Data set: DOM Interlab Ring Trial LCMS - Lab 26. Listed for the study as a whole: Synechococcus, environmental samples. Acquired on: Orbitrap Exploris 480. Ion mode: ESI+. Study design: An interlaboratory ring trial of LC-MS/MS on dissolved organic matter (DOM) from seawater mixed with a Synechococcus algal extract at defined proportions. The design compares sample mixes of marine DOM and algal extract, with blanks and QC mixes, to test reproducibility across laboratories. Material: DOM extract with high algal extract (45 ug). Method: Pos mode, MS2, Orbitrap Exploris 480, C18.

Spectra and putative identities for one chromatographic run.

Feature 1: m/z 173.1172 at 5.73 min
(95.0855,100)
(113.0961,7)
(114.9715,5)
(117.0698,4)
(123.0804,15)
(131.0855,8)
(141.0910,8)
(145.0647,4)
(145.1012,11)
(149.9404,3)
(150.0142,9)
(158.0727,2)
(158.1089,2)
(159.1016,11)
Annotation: C9H17O3+; most likely C9H16O3 as [M+H]+. No structure assigned.
Peak formulas, by exact mass: 95.0855 C7H11+ (loss of C2H6O3); 113.0961 C7H13O+ (loss of C2H4O2); 141.0910 C8H13O2+ (loss of CH4O); 159.1016 C8H15O3+ (loss of CH2)

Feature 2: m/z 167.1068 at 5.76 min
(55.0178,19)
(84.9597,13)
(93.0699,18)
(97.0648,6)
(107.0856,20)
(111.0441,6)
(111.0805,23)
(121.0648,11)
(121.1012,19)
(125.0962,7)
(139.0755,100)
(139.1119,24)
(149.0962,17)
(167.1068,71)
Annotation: Composition C10H15O2+; not identified further.
Peak formulas, by exact mass: 55.0178 C3H3O+ (loss of C7H12O); 93.0699 C7H9+ (loss of C3H6O2); 97.0648 C6H9O+ (loss of C4H6O); 107.0856 C8H11+ (loss of C2H4O2); 111.0441 C6H7O2+ (loss of C4H8); 111.0805 C7H11O+ (loss of C3H4O); 121.0648 C8H9O+ (loss of C2H6O); 125.0962 C8H13O+ (loss of C2H2O); 139.0755 C8H11O2+ (loss of C2H4); 139.1119 C9H15O+ (loss of CO); 149.0962 C10H13O+ (loss of H2O); 167.1068 C10H15O2+ precursor

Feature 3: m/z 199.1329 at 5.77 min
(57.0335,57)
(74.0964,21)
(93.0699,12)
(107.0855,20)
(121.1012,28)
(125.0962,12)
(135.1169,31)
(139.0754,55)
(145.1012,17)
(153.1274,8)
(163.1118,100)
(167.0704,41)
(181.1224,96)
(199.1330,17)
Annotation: Composition C11H19O3+; not identified further.
Peak formulas, by exact mass: 57.0335 C3H5O+ (loss of C8H14O2); 93.0699 C7H9+ (loss of C4H10O3); 107.0855 C8H11+ (loss of C3H8O3); 125.0962 C8H13O+ (loss of C3H6O2); 135.1169 C10H15+ (loss of CH2O2 + H2O); 139.0754 C8H11O2+ (loss of C3H8O); 145.1012 C11H13+ (loss of 3 H2O); 153.1274 C10H17O+ (loss of CH2O2); 163.1118 C11H15O+ (loss of 2 H2O); 181.1224 C11H17O2+ (loss of H2O); 199.1330 C11H19O3+ precursor

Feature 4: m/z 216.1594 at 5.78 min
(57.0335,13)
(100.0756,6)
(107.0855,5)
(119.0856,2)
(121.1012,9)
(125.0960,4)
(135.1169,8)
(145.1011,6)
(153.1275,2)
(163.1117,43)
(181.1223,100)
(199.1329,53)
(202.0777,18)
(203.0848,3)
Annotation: C11H22NO3+; most likely C11H18O3 as [M+NH4]+. No structure assigned.
Possible structures for C11H18O3 [M+NH4]+ (probability): 0.13 CCC(=O)CCCCC1CCC(=O)O1 (in silico); 0.06 5-(6-oxoheptyl)oxolan-2-one, CC(=O)CCCCCC1CCC(=O)O1; 0.81 something else
Peak formulas, by exact mass: 57.0335 C3H5O+ (loss of C8H17NO2); 107.0855 C8H11+ (loss of C3H11NO3); 135.1169 C10H15+ (loss of CH7NO3); 145.1011 C11H13+ (loss of H9NO3); 163.1117 C11H15O+ (loss of 2 H2O + NH3); 181.1223 C11H17O2+ (loss of H2O + NH3); 199.1329 C11H19O3+ (loss of NH3)

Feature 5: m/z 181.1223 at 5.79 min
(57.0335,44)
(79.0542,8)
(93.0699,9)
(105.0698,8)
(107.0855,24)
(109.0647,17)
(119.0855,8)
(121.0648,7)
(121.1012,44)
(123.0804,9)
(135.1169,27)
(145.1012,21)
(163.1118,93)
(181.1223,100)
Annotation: Tentative: Dihydroactinidiolide (C11H16O2, [M+H]+), CC1(C)CCCC2(C)OC(=O)C=C12, or a close isomer. Belongs to Organoheterocyclic compounds > Benzofurans. Co-elutes with 3, which gives this ion as a fragment: possibly formed in the source.
Peak formulas, by exact mass: 79.0542 C6H7+ (loss of C5H10O2); 93.0699 C7H9+ (loss of C4H8O2); 105.0698 C8H9+ (loss of C3H8O2); 107.0855 C8H11+ (loss of C3H6O2); 119.0855 C9H11+ (loss of C2H6O2); 121.0648 C8H9O+ (loss of C3H8O); 135.1169 C10H15+ (loss of CH2O2); 145.1012 C11H13+ (loss of 2 H2O); 163.1118 C11H15O+ (loss of H2O); 181.1223 C11H17O2+ precursor

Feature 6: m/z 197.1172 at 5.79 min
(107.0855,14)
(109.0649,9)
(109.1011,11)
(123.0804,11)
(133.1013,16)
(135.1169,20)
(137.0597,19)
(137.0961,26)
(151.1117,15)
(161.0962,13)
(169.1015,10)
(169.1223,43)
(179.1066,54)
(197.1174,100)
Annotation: Composition C11H17O3+; not identified further.
Peak formulas, by exact mass: 107.0855 C8H11+ (loss of C3H6O3); 109.0649 C7H9O+ (loss of C4H8O2); 109.1011 C8H13+ (loss of C3H4O3); 133.1013 C10H13+ (loss of CH2O2 + H2O); 135.1169 C10H15+ (loss of CH2O3); 137.0597 C8H9O2+ (loss of C3H8O); 137.0961 C9H13O+ (loss of C2H4O2); 151.1117 C10H15O+ (loss of CH2O2); 161.0962 C11H13O+ (loss of 2 H2O); 169.1223 C10H17O2+ (loss of CO); 179.1066 C11H15O2+ (loss of H2O); 197.1174 C11H17O3+ precursor

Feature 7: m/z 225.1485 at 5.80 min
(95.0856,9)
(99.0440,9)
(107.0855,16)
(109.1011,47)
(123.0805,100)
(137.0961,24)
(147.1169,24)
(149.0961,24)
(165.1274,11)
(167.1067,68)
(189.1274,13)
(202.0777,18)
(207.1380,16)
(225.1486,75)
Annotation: Composition C13H21O3+; not identified further.
Peak formulas, by exact mass: 95.0856 C7H11+ (loss of C6H10O3); 99.0440 C5H7O2+ (loss of C8H14O); 107.0855 C8H11+ (loss of C5H10O3); 109.1011 C8H13+ (loss of C5H8O3); 137.0961 C9H13O+ (loss of C4H8O2); 147.1169 C11H15+ (loss of C2H6O3); 149.0961 C10H13O+ (loss of C3H8O2); 165.1274 C11H17O+ (loss of C2H4O2); 167.1067 C10H15O2+ (loss of C3H6O); 189.1274 C13H17O+ (loss of 2 H2O); 207.1380 C13H19O2+ (loss of H2O); 225.1486 C13H21O3+ precursor

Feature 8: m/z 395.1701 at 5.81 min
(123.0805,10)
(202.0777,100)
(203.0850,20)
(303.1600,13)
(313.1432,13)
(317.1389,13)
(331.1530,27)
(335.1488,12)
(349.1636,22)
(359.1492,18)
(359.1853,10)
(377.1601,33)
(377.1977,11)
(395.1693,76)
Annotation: C20H27O8+; most likely C20H26O8 as [M+H]+. No structure assigned.
Peak formulas, by exact mass: 303.1600 C18H23O4+ (loss of C2H4O4); 313.1432 C19H21O4+ (loss of CH6O4); 317.1389 C18H21O5+ (loss of C2H6O3); 331.1530 C19H23O5+ (loss of CH2O2 + H2O); 335.1488 C18H23O6+ (loss of C2H4O2); 349.1636 C19H25O6+ (loss of CH2O2); 359.1492 C20H23O6+ (loss of 2 H2O); 377.1601 C20H25O7+ (loss of H2O); 395.1693 C20H27O8+ precursor

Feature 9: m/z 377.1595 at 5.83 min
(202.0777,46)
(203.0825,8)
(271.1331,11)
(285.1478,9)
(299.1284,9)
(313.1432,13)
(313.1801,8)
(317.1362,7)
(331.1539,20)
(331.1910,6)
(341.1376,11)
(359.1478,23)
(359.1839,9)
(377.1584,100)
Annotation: Composition C20H25O7+; not identified further.
Peak formulas, by exact mass: 271.1331 C17H19O3+ (loss of C3H6O4); 285.1478 C18H21O3+ (loss of C2H4O4); 299.1284 C18H19O4+ (loss of C2H6O3); 313.1432 C19H21O4+ (loss of CH2O2 + H2O); 331.1539 C19H23O5+ (loss of CH2O2); 341.1376 C20H21O5+ (loss of 2 H2O); 359.1478 C20H23O6+ (loss of H2O); 377.1584 C20H25O7+ precursor

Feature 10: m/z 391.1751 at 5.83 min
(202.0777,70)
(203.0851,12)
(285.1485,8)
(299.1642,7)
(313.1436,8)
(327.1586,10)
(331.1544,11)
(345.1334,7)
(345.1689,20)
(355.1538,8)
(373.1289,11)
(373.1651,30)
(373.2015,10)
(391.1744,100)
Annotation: C21H27O7+; most likely C21H26O7 as [M+H]+. No structure assigned.
Peak formulas, by exact mass: 285.1485 C18H21O3+ (loss of C3H6O4); 299.1642 C19H23O3+ (loss of C2H4O4); 313.1436 C19H21O4+ (loss of C2H6O3); 327.1586 C20H23O4+ (loss of CH2O2 + H2O); 331.1544 C19H23O5+ (loss of C2H4O2); 345.1334 C19H21O6+ (loss of C2H6O); 345.1689 C20H25O5+ (loss of CH2O2); 355.1538 C21H23O5+ (loss of 2 H2O); 373.1651 C21H25O6+ (loss of H2O); 391.1744 C21H27O7+ precursor

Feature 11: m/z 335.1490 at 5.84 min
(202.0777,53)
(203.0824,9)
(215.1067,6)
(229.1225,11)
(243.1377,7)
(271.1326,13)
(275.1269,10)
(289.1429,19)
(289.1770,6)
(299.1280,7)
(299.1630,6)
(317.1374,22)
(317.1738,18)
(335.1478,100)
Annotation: Composition C18H23O6+; not identified further.
Peak formulas, by exact mass: 215.1067 C14H15O2+ (loss of C4H8O4); 229.1225 C15H17O2+ (loss of C3H6O4); 243.1377 C16H19O2+ (loss of C2H4O4); 271.1326 C17H19O3+ (loss of CH2O2 + H2O); 275.1269 C16H19O4+ (loss of C2H4O2); 289.1429 C17H21O4+ (loss of CH2O2); 299.1280 C18H19O4+ (loss of 2 H2O); 317.1374 C18H21O5+ (loss of H2O); 335.1478 C18H23O6+ precursor

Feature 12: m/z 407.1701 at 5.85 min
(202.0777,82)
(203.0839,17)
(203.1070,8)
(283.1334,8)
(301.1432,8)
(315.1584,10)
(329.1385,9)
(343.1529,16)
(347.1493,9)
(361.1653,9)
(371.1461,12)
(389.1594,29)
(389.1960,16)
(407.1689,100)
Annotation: C21H27O8+; most likely C21H26O8 as [M+H]+. No structure assigned.
Peak formulas, by exact mass: 203.1070 C13H15O2+; 283.1334 C18H19O3+ (loss of C3H8O5); 301.1432 C18H21O4+ (loss of C3H6O4); 315.1584 C19H23O4+ (loss of C2H4O4); 329.1385 C19H21O5+ (loss of C2H6O3); 347.1493 C19H23O6+ (loss of C2H4O2); 361.1653 C20H25O6+ (loss of CH2O2); 389.1594 C21H25O7+ (loss of H2O); 407.1689 C21H27O8+ precursor

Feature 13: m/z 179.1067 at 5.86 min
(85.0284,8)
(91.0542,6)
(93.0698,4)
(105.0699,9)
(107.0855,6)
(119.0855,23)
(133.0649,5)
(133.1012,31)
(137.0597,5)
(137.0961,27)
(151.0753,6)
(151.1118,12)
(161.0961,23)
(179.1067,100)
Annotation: Composition C11H15O2+; not identified further.
Peak formulas, by exact mass: 85.0284 C4H5O2+ (loss of C7H10); 91.0542 C7H7+ (loss of C4H8O2); 93.0698 C7H9+ (loss of C4H6O2); 105.0699 C8H9+ (loss of C3H6O2); 107.0855 C8H11+ (loss of C3H4O2); 119.0855 C9H11+ (loss of C2H4O2); 133.0649 C9H9O+ (loss of C2H6O); 133.1012 C10H13+ (loss of CH2O2); 137.0597 C8H9O2+ (loss of C3H6); 137.0961 C9H13O+ (loss of C2H2O); 151.0753 C9H11O2+ (loss of C2H4); 151.1118 C10H15O+ (loss of CO); 161.0961 C11H13O+ (loss of H2O); 179.1067 C11H15O2+ precursor

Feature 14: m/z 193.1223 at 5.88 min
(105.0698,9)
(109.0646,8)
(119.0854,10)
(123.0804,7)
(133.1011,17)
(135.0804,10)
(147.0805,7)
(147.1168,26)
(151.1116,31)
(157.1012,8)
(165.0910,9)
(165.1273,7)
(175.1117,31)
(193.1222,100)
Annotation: Composition C12H17O2+; not identified further.
Peak formulas, by exact mass: 105.0698 C8H9+ (loss of C4H8O2); 109.0646 C7H9O+ (loss of C5H8O); 119.0854 C9H11+ (loss of C3H6O2); 133.1011 C10H13+ (loss of C2H4O2); 135.0804 C9H11O+ (loss of C3H6O); 147.0805 C10H11O+ (loss of C2H6O); 147.1168 C11H15+ (loss of CH2O2); 151.1116 C10H15O+ (loss of C2H2O); 157.1012 C12H13+ (loss of 2 H2O); 165.0910 C10H13O2+ (loss of C2H4); 165.1273 C11H17O+ (loss of CO); 175.1117 C12H15O+ (loss of H2O); 193.1222 C12H17O2+ precursor

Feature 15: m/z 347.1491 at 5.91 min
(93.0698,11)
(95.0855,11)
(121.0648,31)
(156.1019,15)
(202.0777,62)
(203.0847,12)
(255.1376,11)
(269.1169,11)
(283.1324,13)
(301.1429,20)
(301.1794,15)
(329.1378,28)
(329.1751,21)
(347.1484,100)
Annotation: Composition C19H23O6+; not identified further.
Peak formulas, by exact mass: 93.0698 C7H9+; 95.0855 C7H11+; 121.0648 C8H9O+; 255.1376 C17H19O2+ (loss of C2H4O4); 269.1169 C17H17O3+ (loss of C2H6O3); 283.1324 C18H19O3+ (loss of CH2O2 + H2O); 301.1429 C18H21O4+ (loss of CH2O2); 329.1378 C19H21O5+ (loss of H2O); 347.1484 C19H23O6+ precursor

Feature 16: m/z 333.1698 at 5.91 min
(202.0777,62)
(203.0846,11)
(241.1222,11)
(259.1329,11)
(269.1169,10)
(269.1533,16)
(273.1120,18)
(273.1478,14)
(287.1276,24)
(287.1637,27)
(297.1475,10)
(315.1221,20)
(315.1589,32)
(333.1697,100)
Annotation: Composition C19H25O5+; not identified further.
Peak formulas, by exact mass: 241.1222 C16H17O2+ (loss of C3H8O3); 259.1329 C16H19O3+ (loss of C3H6O2); 269.1169 C17H17O3+ (loss of C2H8O2); 269.1533 C18H21O2+ (loss of CH2O2 + H2O); 273.1120 C16H17O4+ (loss of C3H8O); 273.1478 C17H21O3+ (loss of C2H4O2); 287.1276 C17H19O4+ (loss of C2H6O); 287.1637 C18H23O3+ (loss of CH2O2); 297.1475 C19H21O3+ (loss of 2 H2O); 315.1589 C19H23O4+ (loss of H2O); 333.1697 C19H25O5+ precursor

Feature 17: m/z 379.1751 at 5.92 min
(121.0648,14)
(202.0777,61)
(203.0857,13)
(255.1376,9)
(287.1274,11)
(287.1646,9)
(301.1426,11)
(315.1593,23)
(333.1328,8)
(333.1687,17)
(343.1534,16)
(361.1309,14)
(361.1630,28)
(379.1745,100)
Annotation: C20H27O7+; most likely C20H26O7 as [M+H]+. No structure assigned.
Possible structures for C20H26O7 [M+H]+ (probability): 0.08 Chaparrinone, CC1=CC(=O)C(O)C2(C)C1CC1OC(=O)CC3C(C)C(O)C4(O)OCC13C42; 0.04 COC1=C(C)C2(O)CC(=O)OC3CC4CCC(O)C(=O)C4(C)C(C1=O)C32C; 0.88 something else
Peak formulas, by exact mass: 121.0648 C8H9O+; 255.1376 C17H19O2+ (loss of C3H8O5); 287.1274 C17H19O4+ (loss of C3H8O3); 287.1646 C18H23O3+ (loss of C2H4O4); 301.1426 C18H21O4+ (loss of C2H6O3); 315.1593 C19H23O4+ (loss of CH2O2 + H2O); 333.1328 C18H21O6+ (loss of C2H6O); 333.1687 C19H25O5+ (loss of CH2O2); 343.1534 C20H23O5+ (loss of 2 H2O); 379.1745 C20H27O7+ precursor

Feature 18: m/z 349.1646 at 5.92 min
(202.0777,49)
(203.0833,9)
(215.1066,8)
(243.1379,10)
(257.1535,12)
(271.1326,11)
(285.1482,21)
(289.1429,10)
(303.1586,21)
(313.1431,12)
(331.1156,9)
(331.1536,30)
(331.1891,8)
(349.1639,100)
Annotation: Composition C19H25O6+; not identified further.
Peak formulas, by exact mass: 215.1066 C14H15O2+ (loss of C5H10O4); 243.1379 C16H19O2+ (loss of C3H6O4); 257.1535 C17H21O2+ (loss of C2H4O4); 271.1326 C17H19O3+ (loss of C2H6O3); 285.1482 C18H21O3+ (loss of CH2O2 + H2O); 289.1429 C17H21O4+ (loss of C2H4O2); 303.1586 C18H23O4+ (loss of CH2O2); 313.1431 C19H21O4+ (loss of 2 H2O); 331.1536 C19H23O5+ (loss of H2O); 349.1639 C19H25O6+ precursor

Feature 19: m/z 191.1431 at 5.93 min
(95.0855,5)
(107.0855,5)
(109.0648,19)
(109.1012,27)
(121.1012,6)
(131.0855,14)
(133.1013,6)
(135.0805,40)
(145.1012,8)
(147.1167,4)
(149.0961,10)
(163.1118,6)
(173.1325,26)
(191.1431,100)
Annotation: Composition C13H19O+; not identified further.
Peak formulas, by exact mass: 95.0855 C7H11+ (loss of C6H8O); 107.0855 C8H11+ (loss of C5H8O); 109.0648 C7H9O+ (loss of C6H10); 109.1012 C8H13+ (loss of C5H6O); 131.0855 C10H11+ (loss of C3H8O); 133.1013 C10H13+ (loss of C3H6O); 135.0805 C9H11O+ (loss of C4H8); 145.1012 C11H13+ (loss of C2H6O); 147.1167 C11H15+ (loss of C2H4O); 149.0961 C10H13O+ (loss of C3H6); 163.1118 C11H15O+ (loss of C2H4); 173.1325 C13H17+ (loss of H2O); 191.1431 C13H19O+ precursor

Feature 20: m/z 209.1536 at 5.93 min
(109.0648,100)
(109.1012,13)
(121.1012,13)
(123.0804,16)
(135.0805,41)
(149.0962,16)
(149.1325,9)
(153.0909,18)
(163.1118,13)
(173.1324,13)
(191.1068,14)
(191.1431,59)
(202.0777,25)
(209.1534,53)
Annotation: Composition C13H21O2+; not identified further.
Peak formulas, by exact mass: 109.0648 C7H9O+ (loss of C6H12O); 109.1012 C8H13+ (loss of C5H8O2); 135.0805 C9H11O+ (loss of C4H10O); 149.0962 C10H13O+ (loss of C3H8O); 149.1325 C11H17+ (loss of C2H4O2); 153.0909 C9H13O2+ (loss of C4H8); 163.1118 C11H15O+ (loss of C2H6O); 173.1324 C13H17+ (loss of 2 H2O); 191.1431 C13H19O+ (loss of H2O); 209.1534 C13H21O2+ precursor

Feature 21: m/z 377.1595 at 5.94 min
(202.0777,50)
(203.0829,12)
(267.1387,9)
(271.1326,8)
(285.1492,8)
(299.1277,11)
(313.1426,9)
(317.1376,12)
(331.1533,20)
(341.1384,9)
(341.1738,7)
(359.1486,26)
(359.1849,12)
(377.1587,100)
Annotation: Best ion formula, uncertain: C20H25O7+. Another ion of the same compound would help confirm this.
Peak formulas, by exact mass: 267.1387 C18H19O2+ (loss of C2H6O5); 271.1326 C17H19O3+ (loss of C3H6O4); 285.1492 C18H21O3+ (loss of C2H4O4); 299.1277 C18H19O4+ (loss of C2H6O3); 313.1426 C19H21O4+ (loss of CH2O2 + H2O); 317.1376 C18H21O5+ (loss of C2H4O2); 331.1533 C19H23O5+ (loss of CH2O2); 341.1384 C20H21O5+ (loss of 2 H2O); 359.1486 C20H23O6+ (loss of H2O); 377.1587 C20H25O7+ precursor

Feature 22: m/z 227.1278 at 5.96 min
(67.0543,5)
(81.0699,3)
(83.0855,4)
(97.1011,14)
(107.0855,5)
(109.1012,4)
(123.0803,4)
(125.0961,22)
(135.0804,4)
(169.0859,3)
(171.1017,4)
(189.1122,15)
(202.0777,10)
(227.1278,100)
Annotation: Composition C12H19O4+; not identified further.
Peak formulas, by exact mass: 67.0543 C5H7+ (loss of C7H12O4); 81.0699 C6H9+ (loss of C6H10O4); 83.0855 C6H11+ (loss of C6H8O4); 97.1011 C7H13+ (loss of C5H6O4); 107.0855 C8H11+ (loss of C4H8O4); 109.1012 C8H13+ (loss of C4H6O4); 125.0961 C8H13O+ (loss of C4H6O3); 135.0804 C9H11O+ (loss of C3H8O3); 169.0859 C9H13O3+ (loss of C3H6O); 171.1017 C9H15O3+ (loss of C3H4O); 189.1122 C9H17O4+ (loss of C3H2); 227.1278 C12H19O4+ precursor

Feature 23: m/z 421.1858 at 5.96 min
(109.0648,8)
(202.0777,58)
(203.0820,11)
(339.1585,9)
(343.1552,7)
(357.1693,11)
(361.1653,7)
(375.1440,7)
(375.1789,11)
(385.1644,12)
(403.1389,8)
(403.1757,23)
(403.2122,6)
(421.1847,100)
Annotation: C22H29O8+; most likely C22H28O8 as [M+H]+. No structure assigned.
Peak formulas, by exact mass: 109.0648 C7H9O+; 339.1585 C21H23O4+ (loss of CH6O4); 357.1693 C21H25O5+ (loss of CH2O2 + H2O); 361.1653 C20H25O6+ (loss of C2H4O2); 375.1440 C20H23O7+ (loss of C2H6O); 385.1644 C22H25O6+ (loss of 2 H2O); 403.1757 C22H27O7+ (loss of H2O); 421.1847 C22H29O8+ precursor

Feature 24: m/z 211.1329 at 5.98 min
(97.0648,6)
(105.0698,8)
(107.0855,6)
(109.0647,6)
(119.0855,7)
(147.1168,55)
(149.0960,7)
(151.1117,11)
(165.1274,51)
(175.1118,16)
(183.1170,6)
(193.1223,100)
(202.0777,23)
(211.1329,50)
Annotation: Composition C12H19O3+; not identified further.
Peak formulas, by exact mass: 97.0648 C6H9O+ (loss of C6H10O2); 105.0698 C8H9+ (loss of C4H10O3); 107.0855 C8H11+ (loss of C4H8O3); 109.0647 C7H9O+ (loss of C5H10O2); 119.0855 C9H11+ (loss of C3H8O3); 147.1168 C11H15+ (loss of CH2O2 + H2O); 149.0960 C10H13O+ (loss of C2H6O2); 151.1117 C10H15O+ (loss of C2H4O2); 165.1274 C11H17O+ (loss of CH2O2); 175.1118 C12H15O+ (loss of 2 H2O); 193.1223 C12H17O2+ (loss of H2O); 211.1329 C12H19O3+ precursor

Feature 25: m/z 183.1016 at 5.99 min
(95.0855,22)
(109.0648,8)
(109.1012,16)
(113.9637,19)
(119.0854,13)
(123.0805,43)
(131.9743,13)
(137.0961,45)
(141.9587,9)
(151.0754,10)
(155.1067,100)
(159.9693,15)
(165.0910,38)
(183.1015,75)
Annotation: Composition C10H15O3+; not identified further.
Peak formulas, by exact mass: 95.0855 C7H11+ (loss of C3H4O3); 109.0648 C7H9O+ (loss of C3H6O2); 109.1012 C8H13+ (loss of C2H2O3); 119.0854 C9H11+ (loss of CH2O2 + H2O); 137.0961 C9H13O+ (loss of CH2O2); 151.0754 C9H11O2+ (loss of CH4O); 155.1067 C9H15O2+ (loss of CO); 165.0910 C10H13O2+ (loss of H2O); 183.1015 C10H15O3+ precursor

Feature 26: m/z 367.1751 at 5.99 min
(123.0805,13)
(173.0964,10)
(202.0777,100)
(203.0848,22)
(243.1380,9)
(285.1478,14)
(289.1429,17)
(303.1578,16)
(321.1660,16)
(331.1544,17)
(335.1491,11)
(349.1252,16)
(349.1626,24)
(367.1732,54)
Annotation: C19H27O7+; most likely C19H26O7 as [M+H]+. No structure assigned.
Possible structures for C19H26O7 [M+H]+ (probability): 0.30 Longilactone, CC1=CC(=O)C(O)C2(C)C1C(O)C1OC(=O)C3C(C)C(O)C(O)C2C13C; 0.70 something else
Peak formulas, by exact mass: 173.0964 C12H13O+ (loss of C7H14O6); 243.1380 C16H19O2+ (loss of C3H8O5); 285.1478 C18H21O3+ (loss of CH6O4); 289.1429 C17H21O4+ (loss of C2H6O3); 331.1544 C19H23O5+ (loss of 2 H2O); 335.1491 C18H23O6+ (loss of CH4O); 367.1732 C19H27O7+ precursor

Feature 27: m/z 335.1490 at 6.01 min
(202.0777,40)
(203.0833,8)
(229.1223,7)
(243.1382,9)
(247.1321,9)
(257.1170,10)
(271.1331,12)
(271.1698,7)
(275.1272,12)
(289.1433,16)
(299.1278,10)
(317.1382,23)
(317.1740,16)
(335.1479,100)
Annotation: Composition C18H23O6+; not identified further. Possibly formed in the source.
Peak formulas, by exact mass: 229.1223 C15H17O2+ (loss of C3H6O4); 243.1382 C16H19O2+ (loss of C2H4O4); 247.1321 C15H19O3+ (loss of C3H4O3); 257.1170 C16H17O3+ (loss of C2H6O3); 271.1331 C17H19O3+ (loss of CH2O2 + H2O); 275.1272 C16H19O4+ (loss of C2H4O2); 289.1433 C17H21O4+ (loss of CH2O2); 299.1278 C18H19O4+ (loss of 2 H2O); 317.1382 C18H21O5+ (loss of H2O); 335.1479 C18H23O6+ precursor

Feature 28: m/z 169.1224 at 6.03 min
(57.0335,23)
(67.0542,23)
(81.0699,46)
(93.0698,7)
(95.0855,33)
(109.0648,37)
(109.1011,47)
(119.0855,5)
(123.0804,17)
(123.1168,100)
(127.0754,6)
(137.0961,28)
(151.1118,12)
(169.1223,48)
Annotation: Composition C10H17O2+; not identified further.
Peak formulas, by exact mass: 57.0335 C3H5O+ (loss of C7H12O); 67.0542 C5H7+ (loss of C5H10O2); 81.0699 C6H9+ (loss of C4H8O2); 93.0698 C7H9+ (loss of C3H8O2); 95.0855 C7H11+ (loss of C3H6O2); 109.0648 C7H9O+ (loss of C3H8O); 109.1011 C8H13+ (loss of C2H4O2); 119.0855 C9H11+ (loss of CH6O2); 123.1168 C9H15+ (loss of CH2O2); 127.0754 C7H11O2+ (loss of C3H6); 137.0961 C9H13O+ (loss of CH4O); 151.1118 C10H15O+ (loss of H2O); 169.1223 C10H17O2+ precursor

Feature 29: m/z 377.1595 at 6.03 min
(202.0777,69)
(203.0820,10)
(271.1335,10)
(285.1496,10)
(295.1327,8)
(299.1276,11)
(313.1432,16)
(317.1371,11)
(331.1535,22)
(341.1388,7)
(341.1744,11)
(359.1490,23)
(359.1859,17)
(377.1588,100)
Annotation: Composition C20H25O7+; not identified further.
Peak formulas, by exact mass: 271.1335 C17H19O3+ (loss of C3H6O4); 295.1327 C19H19O3+ (loss of CH6O4); 299.1276 C18H19O4+ (loss of C2H6O3); 313.1432 C19H21O4+ (loss of CH2O2 + H2O); 331.1535 C19H23O5+ (loss of CH2O2); 341.1388 C20H21O5+ (loss of 2 H2O); 359.1490 C20H23O6+ (loss of H2O); 377.1588 C20H25O7+ precursor

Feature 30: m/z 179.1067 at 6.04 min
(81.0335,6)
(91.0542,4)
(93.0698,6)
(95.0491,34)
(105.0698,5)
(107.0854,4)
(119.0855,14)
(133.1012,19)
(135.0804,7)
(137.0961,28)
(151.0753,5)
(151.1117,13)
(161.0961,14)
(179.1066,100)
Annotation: Composition C11H15O2+; not identified further.
Peak formulas, by exact mass: 81.0335 C5H5O+ (loss of C6H10O); 91.0542 C7H7+ (loss of C4H8O2); 93.0698 C7H9+ (loss of C4H6O2); 95.0491 C6H7O+ (loss of C5H8O); 105.0698 C8H9+ (loss of C3H6O2); 107.0854 C8H11+ (loss of C3H4O2); 119.0855 C9H11+ (loss of C2H4O2); 133.1012 C10H13+ (loss of CH2O2); 135.0804 C9H11O+ (loss of C2H4O); 137.0961 C9H13O+ (loss of C2H2O); 151.0753 C9H11O2+ (loss of C2H4); 151.1117 C10H15O+ (loss of CO); 161.0961 C11H13O+ (loss of H2O); 179.1066 C11H15O2+ precursor
